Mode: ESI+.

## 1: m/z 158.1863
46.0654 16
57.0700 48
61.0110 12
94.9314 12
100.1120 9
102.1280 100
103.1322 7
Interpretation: Likely formula C10H23N ([M+H]+, ion C10H24N+). Confidence 0.90. It comes off at 828 s.
Annotated peaks: 46.0654 = C2H8N+; 57.0700 = C4H9+; 100.1120 = C6H14N+; 102.1280 = C6H16N+
Candidates for C10H23N [M+H]+, with the chance of each: N-butyl-N-ethylbutan-1-amine, CCCCN(CC)CCCC (0.06); N,N-dipropylbutan-1-amine, CCCCN(CCC)CCC (0.04); other (0.90)

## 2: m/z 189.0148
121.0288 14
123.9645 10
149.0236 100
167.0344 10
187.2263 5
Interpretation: Likely formula C8H6O4 ([M+Na]+, ion C8H6NaO4+). Confidence 0.98. It comes off at 813 s.
Annotated peaks: 121.0288 = C7H5O2+; 149.0236 = C8H5O3+
Candidates for C8H6O4 [M+Na]+, with the chance of each: Terephthalic acid, O=C(O)c1ccc(C(=O)O)cc1 (0.38); Piperonylic Acid, O=C(O)c1ccc2c(c1)OCO2 (0.03); 3-(5-formylfuran-2-yl)prop-2-enoic acid, O=Cc1ccc(C=CC(=O)O)o1 (0.03); other (0.56)

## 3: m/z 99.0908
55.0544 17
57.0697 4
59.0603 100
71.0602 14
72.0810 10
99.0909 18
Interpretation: Likely formula C5H10N2 ([M+H]+, ion C5H11N2+). Confidence 0.95. It comes off at 719 s.
Annotated peaks: 55.0544 = C4H7+; 57.0697 = C4H9+; 59.0603 = C2H7N2+; 71.0602 = C3H7N2+; 72.0810 = C4H10N+; 99.0909 = C5H11N2+ (precursor)

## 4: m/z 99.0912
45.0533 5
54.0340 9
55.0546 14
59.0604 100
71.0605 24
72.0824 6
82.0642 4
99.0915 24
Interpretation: Likely formula C5H10N2 ([M+H]+, ion C5H11N2+). Confidence 0.95. It comes off at 792 s.
Annotated peaks: 54.0340 = C3H4N+; 55.0546 = C4H7+; 59.0604 = C2H7N2+; 71.0605 = C3H7N2+; 99.0915 = C5H11N2+ (precursor)

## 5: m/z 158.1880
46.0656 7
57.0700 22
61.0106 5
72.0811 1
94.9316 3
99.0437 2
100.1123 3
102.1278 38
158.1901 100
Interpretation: Likely formula C10H23N ([M+H]+, ion C10H24N+). Class: Organonitrogen compounds. Confidence 0.90. It comes off at 750 s.
Annotated peaks: 46.0656 = C2H8N+; 57.0700 = C4H9+; 100.1123 = C6H14N+; 102.1278 = C6H16N+; 158.1901 = C10H24N+ (precursor)
Candidates for C10H23N [M+H]+, with the chance of each: N-butyl-N-ethylbutan-1-amine, CCCCN(CC)CCCC (0.06); N,N-dipropylbutan-1-amine, CCCCN(CCC)CCC (0.04); other (0.90)

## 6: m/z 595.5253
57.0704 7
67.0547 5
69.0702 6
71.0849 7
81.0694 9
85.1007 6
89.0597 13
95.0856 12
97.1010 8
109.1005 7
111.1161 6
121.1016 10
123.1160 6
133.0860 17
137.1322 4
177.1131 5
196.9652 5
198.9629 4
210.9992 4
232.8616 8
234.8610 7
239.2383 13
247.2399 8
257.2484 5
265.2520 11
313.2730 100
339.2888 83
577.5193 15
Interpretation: Best ion formula, uncertain: C37H71O5+. It comes off at 701 s.
Annotated peaks: 57.0704 = C4H9+; 67.0547 = C5H7+; 69.0702 = C5H9+; 71.0849 = C5H11+; 81.0694 = C6H9+; 85.1007 = C6H13+; 95.0856 = C7H11+; 97.1010 = C7H13+; 109.1005 = C8H13+; 111.1161 = C8H15+; 121.1016 = C9H13+; 123.1160 = C9H15+; 137.1322 = C10H17+; 239.2383 = C16H31O+; 257.2484 = C16H33O2+; 265.2520 = C18H33O+; 313.2730 = C19H37O3+; 339.2888 = C21H39O3+; 577.5193 = C37H69O4+

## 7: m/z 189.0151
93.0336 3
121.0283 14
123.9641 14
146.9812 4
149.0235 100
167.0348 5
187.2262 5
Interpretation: Likely formula C8H6O4 ([M+Na]+, ion C8H6NaO4+). Confidence 0.98. It comes off at 787 s.
Annotated peaks: 121.0283 = C7H5O2+; 149.0235 = C8H5O3+
Candidates for C8H6O4 [M+Na]+, with the chance of each: Terephthalic acid, O=C(O)c1ccc(C(=O)O)cc1 (0.38); Piperonylic Acid, O=C(O)c1ccc2c(c1)OCO2 (0.03); 3-(5-formylfuran-2-yl)prop-2-enoic acid, O=Cc1ccc(C=CC(=O)O)o1 (0.03); other (0.56)

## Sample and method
Sample origin: Taonia atomaria
Mass spectrometer: LCMS-qTOF
Study design: Surface metabolites of the brown alga Taonia atomaria were extracted by a brief methanol rinse and profiled by LC-MS as part of the COHESION project.
Preparation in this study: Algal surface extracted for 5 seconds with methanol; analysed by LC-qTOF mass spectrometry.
Extract: methanol, 5 s surface rinse
Material: algal surface extract
Dataset: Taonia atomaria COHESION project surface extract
Tags: Seaweed, Surface, Brown algae, Surface metabolites
